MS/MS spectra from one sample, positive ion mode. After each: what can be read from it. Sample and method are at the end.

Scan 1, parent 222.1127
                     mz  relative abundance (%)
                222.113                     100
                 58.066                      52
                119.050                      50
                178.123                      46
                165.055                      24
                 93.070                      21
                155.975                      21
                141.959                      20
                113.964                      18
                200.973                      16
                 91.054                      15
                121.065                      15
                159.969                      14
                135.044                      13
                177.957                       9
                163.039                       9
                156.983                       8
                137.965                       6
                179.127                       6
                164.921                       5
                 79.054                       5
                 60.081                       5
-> The ion is C12H16NO3+. Confidence 1.00. RT = 2.8 min.
Peaks:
  222.113 = C12H16NO3+ (precursor)
  178.123 = C11H16NO+ (loss of CO2)
  165.055 = C9H9O3+ (loss of C3H7N)
  163.039 = C9H7O3+ (loss of C3H9N)
  135.044 = C8H7O2+ (loss of C4H9NO)
  121.065 = C8H9O+
  119.050 = C8H7O+
  93.070 = C7H9+
  91.054 = C7H7+
  79.054 = C6H7+
  60.081 = C3H10N+
  58.066 = C3H8N+

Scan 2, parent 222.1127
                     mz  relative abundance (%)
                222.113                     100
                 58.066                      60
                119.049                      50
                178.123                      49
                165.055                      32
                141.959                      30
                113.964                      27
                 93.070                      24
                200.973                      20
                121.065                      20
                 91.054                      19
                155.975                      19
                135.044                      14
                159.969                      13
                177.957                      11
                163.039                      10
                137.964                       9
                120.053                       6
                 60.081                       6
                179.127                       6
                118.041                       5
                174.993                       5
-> The ion is C12H16NO3+. Confidence 1.00. RT = 2.9 min.
Peaks:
  222.113 = C12H16NO3+ (precursor)
  178.123 = C11H16NO+ (loss of CO2)
  165.055 = C9H9O3+ (loss of C3H7N)
  163.039 = C9H7O3+ (loss of C3H9N)
  135.044 = C8H7O2+ (loss of C4H9NO)
  121.065 = C8H9O+
  119.049 = C8H7O+
  93.070 = C7H9+
  91.054 = C7H7+
  60.081 = C3H10N+
  58.066 = C3H8N+

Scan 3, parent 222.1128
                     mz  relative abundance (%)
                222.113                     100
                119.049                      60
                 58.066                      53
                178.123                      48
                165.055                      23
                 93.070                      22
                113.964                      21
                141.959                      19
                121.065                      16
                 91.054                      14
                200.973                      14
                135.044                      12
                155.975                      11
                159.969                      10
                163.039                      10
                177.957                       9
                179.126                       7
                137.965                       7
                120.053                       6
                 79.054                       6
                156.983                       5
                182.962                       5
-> The ion is C12H16NO3+. Confidence 1.00. RT = 3.1 min.
Peaks:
  222.113 = C12H16NO3+ (precursor)
  178.123 = C11H16NO+ (loss of CO2)
  165.055 = C9H9O3+ (loss of C3H7N)
  163.039 = C9H7O3+ (loss of C3H9N)
  135.044 = C8H7O2+ (loss of C4H9NO)
  121.065 = C8H9O+
  119.049 = C8H7O+
  93.070 = C7H9+
  91.054 = C7H7+
  79.054 = C6H7+
  58.066 = C3H8N+

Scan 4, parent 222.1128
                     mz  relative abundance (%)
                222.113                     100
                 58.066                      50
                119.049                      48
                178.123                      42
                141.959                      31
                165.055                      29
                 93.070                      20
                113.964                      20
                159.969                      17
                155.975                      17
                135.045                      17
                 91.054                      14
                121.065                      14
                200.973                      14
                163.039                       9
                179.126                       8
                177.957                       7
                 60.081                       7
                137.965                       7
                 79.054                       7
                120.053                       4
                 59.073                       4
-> The ion is C12H16NO3+. Confidence 1.00. RT = 3.3 min.
Peaks:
  222.113 = C12H16NO3+ (precursor)
  178.123 = C11H16NO+ (loss of CO2)
  165.055 = C9H9O3+ (loss of C3H7N)
  163.039 = C9H7O3+ (loss of C3H9N)
  135.045 = C8H7O2+ (loss of C4H9NO)
  121.065 = C8H9O+
  119.049 = C8H7O+
  93.070 = C7H9+
  91.054 = C7H7+
  79.054 = C6H7+
  60.081 = C3H10N+
  58.066 = C3H8N+

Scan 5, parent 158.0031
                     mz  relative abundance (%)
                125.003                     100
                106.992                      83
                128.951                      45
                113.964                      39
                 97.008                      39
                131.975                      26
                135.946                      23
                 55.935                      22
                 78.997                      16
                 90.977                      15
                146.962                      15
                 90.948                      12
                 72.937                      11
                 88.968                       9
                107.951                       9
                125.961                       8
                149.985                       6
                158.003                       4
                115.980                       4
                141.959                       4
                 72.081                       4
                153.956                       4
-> No annotation. RT = 3.4 min

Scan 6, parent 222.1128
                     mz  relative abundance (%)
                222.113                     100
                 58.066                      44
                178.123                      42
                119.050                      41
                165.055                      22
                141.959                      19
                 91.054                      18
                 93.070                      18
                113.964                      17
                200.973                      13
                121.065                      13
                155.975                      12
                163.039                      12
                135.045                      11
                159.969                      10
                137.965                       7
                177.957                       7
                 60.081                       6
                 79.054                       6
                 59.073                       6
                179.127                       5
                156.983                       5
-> The ion is C12H16NO3+. Confidence 1.00. RT = 3.5 min.
Peaks:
  222.113 = C12H16NO3+ (precursor)
  178.123 = C11H16NO+ (loss of CO2)
  165.055 = C9H9O3+ (loss of C3H7N)
  163.039 = C9H7O3+ (loss of C3H9N)
  135.045 = C8H7O2+ (loss of C4H9NO)
  121.065 = C8H9O+
  119.050 = C8H7O+
  93.070 = C7H9+
  91.054 = C7H7+
  79.054 = C6H7+
  60.081 = C3H10N+
  58.066 = C3H8N+

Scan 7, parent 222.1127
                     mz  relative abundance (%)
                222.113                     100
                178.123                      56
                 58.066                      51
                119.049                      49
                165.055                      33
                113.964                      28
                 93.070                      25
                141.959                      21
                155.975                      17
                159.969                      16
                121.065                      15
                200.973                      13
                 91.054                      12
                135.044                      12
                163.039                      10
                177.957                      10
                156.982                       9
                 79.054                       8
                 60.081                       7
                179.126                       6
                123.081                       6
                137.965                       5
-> The ion is C12H16NO3+. Confidence 1.00. RT = 3.7 min.
Peaks:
  222.113 = C12H16NO3+ (precursor)
  178.123 = C11H16NO+ (loss of CO2)
  165.055 = C9H9O3+ (loss of C3H7N)
  163.039 = C9H7O3+ (loss of C3H9N)
  135.044 = C8H7O2+ (loss of C4H9NO)
  123.081 = C8H11O+ (loss of C4H5NO2)
  121.065 = C8H9O+
  119.049 = C8H7O+
  93.070 = C7H9+
  91.054 = C7H7+
  79.054 = C6H7+
  60.081 = C3H10N+
  58.066 = C3H8N+

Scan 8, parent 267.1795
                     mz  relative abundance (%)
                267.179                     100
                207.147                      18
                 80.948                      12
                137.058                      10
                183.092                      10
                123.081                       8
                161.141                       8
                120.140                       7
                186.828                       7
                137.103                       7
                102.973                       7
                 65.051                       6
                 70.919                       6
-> Not annotated. RT = 3.7 min

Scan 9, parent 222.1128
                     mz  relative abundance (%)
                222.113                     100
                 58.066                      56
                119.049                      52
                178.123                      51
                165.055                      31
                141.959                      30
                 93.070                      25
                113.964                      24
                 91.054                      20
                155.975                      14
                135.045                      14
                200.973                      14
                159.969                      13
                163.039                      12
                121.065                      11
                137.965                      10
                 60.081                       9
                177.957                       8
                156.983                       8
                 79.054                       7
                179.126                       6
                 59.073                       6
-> The ion is C12H16NO3+. Confidence 1.00. RT = 3.8 min.
Peaks:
  222.113 = C12H16NO3+ (precursor)
  178.123 = C11H16NO+ (loss of CO2)
  165.055 = C9H9O3+ (loss of C3H7N)
  163.039 = C9H7O3+ (loss of C3H9N)
  135.045 = C8H7O2+ (loss of C4H9NO)
  121.065 = C8H9O+
  119.049 = C8H7O+
  93.070 = C7H9+
  91.054 = C7H7+
  79.054 = C6H7+
  60.081 = C3H10N+
  58.066 = C3H8N+

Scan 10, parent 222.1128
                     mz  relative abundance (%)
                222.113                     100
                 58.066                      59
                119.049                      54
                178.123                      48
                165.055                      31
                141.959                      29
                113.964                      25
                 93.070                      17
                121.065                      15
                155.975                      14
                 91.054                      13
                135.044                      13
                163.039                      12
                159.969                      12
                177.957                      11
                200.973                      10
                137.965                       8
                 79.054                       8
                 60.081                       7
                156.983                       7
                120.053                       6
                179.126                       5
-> The ion is C12H16NO3+. Confidence 1.00. RT = 4.0 min.
Peaks:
  222.113 = C12H16NO3+ (precursor)
  178.123 = C11H16NO+ (loss of CO2)
  165.055 = C9H9O3+ (loss of C3H7N)
  163.039 = C9H7O3+ (loss of C3H9N)
  135.044 = C8H7O2+ (loss of C4H9NO)
  121.065 = C8H9O+
  119.049 = C8H7O+
  93.070 = C7H9+
  91.054 = C7H7+
  79.054 = C6H7+
  60.081 = C3H10N+
  58.066 = C3H8N+

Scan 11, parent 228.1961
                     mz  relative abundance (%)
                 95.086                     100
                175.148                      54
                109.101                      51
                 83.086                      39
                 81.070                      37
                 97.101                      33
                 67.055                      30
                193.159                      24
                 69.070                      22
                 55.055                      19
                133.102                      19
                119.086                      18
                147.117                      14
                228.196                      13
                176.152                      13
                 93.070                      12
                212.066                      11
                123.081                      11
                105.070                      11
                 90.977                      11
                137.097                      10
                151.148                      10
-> The ion is C13H26NO2+. Class: Fatty Acyls. Confidence 1.00. RT = 4.2 min.
Peaks:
  228.196 = C13H26NO2+ (precursor)
  193.159 = C13H21O+ (loss of H2O + NH3)
  175.148 = C13H19+ (loss of 2 H2O + NH3)
  151.148 = C11H19+ (loss of C2H7NO2)
  147.117 = C11H15+ (loss of C2H11NO2)
  133.102 = C10H13+ (loss of C3H13NO2)
  123.081 = C8H11O+
  119.086 = C9H11+
  109.101 = C8H13+
  105.070 = C8H9+
  97.101 = C7H13+
  95.086 = C7H11+
  93.070 = C7H9+
  83.086 = C6H11+
  81.070 = C6H9+
  69.070 = C5H9+
  67.055 = C5H7+
  55.055 = C4H7+

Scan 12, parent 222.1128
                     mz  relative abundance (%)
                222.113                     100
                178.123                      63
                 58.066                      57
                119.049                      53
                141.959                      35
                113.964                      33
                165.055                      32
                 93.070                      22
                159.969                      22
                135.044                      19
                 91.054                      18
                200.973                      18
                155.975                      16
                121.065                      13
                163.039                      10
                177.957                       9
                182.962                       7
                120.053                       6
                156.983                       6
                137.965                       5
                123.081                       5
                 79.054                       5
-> The ion is C12H16NO3+. Confidence 1.00. RT = 4.2 min.
Peaks:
  222.113 = C12H16NO3+ (precursor)
  178.123 = C11H16NO+ (loss of CO2)
  165.055 = C9H9O3+ (loss of C3H7N)
  163.039 = C9H7O3+ (loss of C3H9N)
  135.044 = C8H7O2+ (loss of C4H9NO)
  123.081 = C8H11O+ (loss of C4H5NO2)
  121.065 = C8H9O+
  119.049 = C8H7O+
  93.070 = C7H9+
  91.054 = C7H7+
  79.054 = C6H7+
  58.066 = C3H8N+

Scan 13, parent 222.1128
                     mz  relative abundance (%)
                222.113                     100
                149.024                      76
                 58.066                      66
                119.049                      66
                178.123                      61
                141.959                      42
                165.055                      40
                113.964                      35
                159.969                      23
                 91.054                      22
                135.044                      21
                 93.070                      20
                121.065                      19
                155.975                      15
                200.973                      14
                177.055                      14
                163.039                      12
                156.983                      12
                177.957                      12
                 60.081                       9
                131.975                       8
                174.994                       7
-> The ion is C12H16NO3+. Confidence 1.00. RT = 4.4 min.
Possible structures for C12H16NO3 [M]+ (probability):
  C[N+](C)(C)CC(=O)c1ccc(C(=O)O)cc1 (in silico): 0.10
  [2-(1,3-benzodioxol-5-yl)-2-oxoethyl]-trimethylazanium, C[N+](C)(C)CC(=O)c1ccc2c(c1)OCO2: 0.03
  something else: 0.87
Peaks:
  222.113 = C12H16NO3+ (precursor)
  178.123 = C11H16NO+ (loss of CO2)
  177.055 = C10H9O3+ (loss of C2H7N)
  165.055 = C9H9O3+ (loss of C3H7N)
  163.039 = C9H7O3+ (loss of C3H9N)
  149.024 = C8H5O3+ (loss of C4H11N)
  135.044 = C8H7O2+ (loss of C4H9NO)
  121.065 = C8H9O+
  119.049 = C8H7O+
  93.070 = C7H9+
  91.054 = C7H7+
  60.081 = C3H10N+
  58.066 = C3H8N+

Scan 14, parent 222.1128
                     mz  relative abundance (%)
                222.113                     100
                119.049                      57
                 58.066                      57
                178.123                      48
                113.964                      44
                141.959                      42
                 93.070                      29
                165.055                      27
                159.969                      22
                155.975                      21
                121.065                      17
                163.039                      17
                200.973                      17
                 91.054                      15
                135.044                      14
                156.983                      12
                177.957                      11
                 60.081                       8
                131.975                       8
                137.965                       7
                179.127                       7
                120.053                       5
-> The ion is C12H16NO3+. Confidence 1.00. RT = 4.6 min.
Peaks:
  222.113 = C12H16NO3+ (precursor)
  178.123 = C11H16NO+ (loss of CO2)
  165.055 = C9H9O3+ (loss of C3H7N)
  163.039 = C9H7O3+ (loss of C3H9N)
  135.044 = C8H7O2+ (loss of C4H9NO)
  121.065 = C8H9O+
  119.049 = C8H7O+
  93.070 = C7H9+
  91.054 = C7H7+
  60.081 = C3H10N+
  58.066 = C3H8N+

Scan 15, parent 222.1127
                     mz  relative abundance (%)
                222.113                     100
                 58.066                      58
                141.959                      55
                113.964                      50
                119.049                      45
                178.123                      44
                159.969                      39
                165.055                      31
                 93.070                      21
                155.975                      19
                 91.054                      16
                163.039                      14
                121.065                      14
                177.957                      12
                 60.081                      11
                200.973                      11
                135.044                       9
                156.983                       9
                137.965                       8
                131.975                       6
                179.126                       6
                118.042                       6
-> The ion is C12H16NO3+. Confidence 1.00. RT = 4.8 min.
Peaks:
  222.113 = C12H16NO3+ (precursor)
  178.123 = C11H16NO+ (loss of CO2)
  165.055 = C9H9O3+ (loss of C3H7N)
  163.039 = C9H7O3+ (loss of C3H9N)
  135.044 = C8H7O2+ (loss of C4H9NO)
  121.065 = C8H9O+
  119.049 = C8H7O+
  93.070 = C7H9+
  91.054 = C7H7+
  60.081 = C3H10N+
  58.066 = C3H8N+

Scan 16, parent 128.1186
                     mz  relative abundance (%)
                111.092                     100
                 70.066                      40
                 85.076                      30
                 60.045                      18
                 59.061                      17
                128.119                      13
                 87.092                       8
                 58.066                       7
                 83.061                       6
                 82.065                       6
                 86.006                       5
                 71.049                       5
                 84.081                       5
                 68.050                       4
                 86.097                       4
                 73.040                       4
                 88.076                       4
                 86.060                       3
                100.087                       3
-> The ion is C6H14N3+. Confidence 1.00. RT = 6.7 min.
Possible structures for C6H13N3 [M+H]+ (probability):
  2-(2-methyl-4,5-dihydroimidazol-1-yl)ethanamine, CC1=NCCN1CCN: 0.10
  something else: 0.90
Peaks:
  128.119 = C6H14N3+ (precursor)
  111.092 = C6H11N2+ (loss of NH3)
  87.092 = C4H11N2+ (loss of C2H3N)
  85.076 = C4H9N2+ (loss of C2H5N)
  84.081 = C5H10N+ (loss of CH4N2)
  83.061 = C4H7N2+ (loss of C2H7N)
  82.065 = C5H8N+ (loss of CH6N2)
  70.066 = C4H8N+ (loss of C2H6N2)
  68.050 = C4H6N+ (loss of C2H8N2)
  59.061 = C2H7N2+ (loss of C4H7N)
  58.066 = C3H8N+ (loss of C3H6N2)

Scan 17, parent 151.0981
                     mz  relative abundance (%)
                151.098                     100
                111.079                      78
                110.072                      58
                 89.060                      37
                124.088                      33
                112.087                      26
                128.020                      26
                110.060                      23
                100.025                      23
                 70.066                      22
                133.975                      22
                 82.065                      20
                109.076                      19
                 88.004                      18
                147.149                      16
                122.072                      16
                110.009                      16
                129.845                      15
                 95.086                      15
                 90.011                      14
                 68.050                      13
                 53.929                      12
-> The ion is C7H11N4+. Confidence 0.91. RT = 6.8 min.
Peaks:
  151.098 = C7H11N4+ (precursor)
  124.088 = C6H10N3+ (loss of HCN)
  122.072 = C6H8N3+ (loss of CH3N)
  112.087 = C5H10N3+ (loss of C2HN)
  110.072 = C5H8N3+ (loss of C2H3N)
  109.076 = C6H9N2+ (loss of CH2N2)
  82.065 = C5H8N+ (loss of C2H3N3)
  70.066 = C4H8N+ (loss of C3H3N3)
  68.050 = C4H6N+ (loss of C3H5N3)

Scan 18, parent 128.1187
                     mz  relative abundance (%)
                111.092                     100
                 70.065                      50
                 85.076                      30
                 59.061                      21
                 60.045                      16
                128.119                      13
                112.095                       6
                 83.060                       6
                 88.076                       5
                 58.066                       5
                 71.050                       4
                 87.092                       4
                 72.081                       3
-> The ion is C6H14N3+. Confidence 1.00. RT = 6.9 min.
Possible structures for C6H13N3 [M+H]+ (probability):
  2-(2-methyl-4,5-dihydroimidazol-1-yl)ethanamine, CC1=NCCN1CCN: 0.10
  something else: 0.90
Peaks:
  128.119 = C6H14N3+ (precursor)
  111.092 = C6H11N2+ (loss of NH3)
  85.076 = C4H9N2+ (loss of C2H5N)
  83.060 = C4H7N2+ (loss of C2H7N)
  70.065 = C4H8N+ (loss of C2H6N2)
  59.061 = C2H7N2+ (loss of C4H7N)
  58.066 = C3H8N+ (loss of C3H6N2)

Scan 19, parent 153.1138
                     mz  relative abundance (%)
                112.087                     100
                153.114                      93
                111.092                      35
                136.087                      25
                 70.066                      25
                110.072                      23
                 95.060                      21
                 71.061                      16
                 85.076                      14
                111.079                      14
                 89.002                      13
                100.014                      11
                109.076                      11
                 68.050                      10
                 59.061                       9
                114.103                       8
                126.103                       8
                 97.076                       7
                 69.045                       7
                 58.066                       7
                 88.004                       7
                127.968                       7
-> The ion is C7H13N4+. Confidence 1.00. RT = 7.0 min.
Peaks:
  153.114 = C7H13N4+ (precursor)
  136.087 = C7H10N3+ (loss of NH3)
  126.103 = C6H12N3+ (loss of HCN)
  114.103 = C5H12N3+ (loss of C2HN)
  112.087 = C5H10N3+ (loss of C2H3N)
  111.092 = C6H11N2+ (loss of CH2N2)
  110.072 = C5H8N3+ (loss of C2H5N)
  109.076 = C6H9N2+ (loss of CH4N2)
  97.076 = C5H9N2+ (loss of C2H4N2)
  95.060 = C5H7N2+ (loss of C2H6N2)
  85.076 = C4H9N2+ (loss of C3H4N2)
  71.061 = C3H7N2+ (loss of C4H6N2)
  70.066 = C4H8N+ (loss of C3H5N3)
  69.045 = C3H5N2+ (loss of C4H8N2)
  68.050 = C4H6N+ (loss of C3H7N3)
  59.061 = C2H7N2+ (loss of C5H6N2)
  58.066 = C3H8N+ (loss of C4H5N3)

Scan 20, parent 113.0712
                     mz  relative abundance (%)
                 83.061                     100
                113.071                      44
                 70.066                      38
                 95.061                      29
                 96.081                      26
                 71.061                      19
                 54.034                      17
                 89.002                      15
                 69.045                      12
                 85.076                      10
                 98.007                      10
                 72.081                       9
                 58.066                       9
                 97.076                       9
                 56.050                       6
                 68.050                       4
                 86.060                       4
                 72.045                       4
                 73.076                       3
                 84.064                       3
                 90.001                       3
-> The ion is C5H9N2O+. Confidence 1.00. RT = 7.0 min.
Peaks:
  113.071 = C5H9N2O+ (precursor)
  95.061 = C5H7N2+ (loss of H2O)
  85.076 = C4H9N2+ (loss of CO)
  83.061 = C4H7N2+ (loss of CH2O)
  71.061 = C3H7N2+ (loss of C2H2O)
  70.066 = C4H8N+ (loss of HNCO)
  69.045 = C3H5N2+ (loss of C2H4O)
  68.050 = C4H6N+ (loss of CH3NO)
  58.066 = C3H8N+ (loss of C2HNO)
  56.050 = C3H6N+ (loss of C2H3NO)
  54.034 = C3H4N+ (loss of C2H5NO)
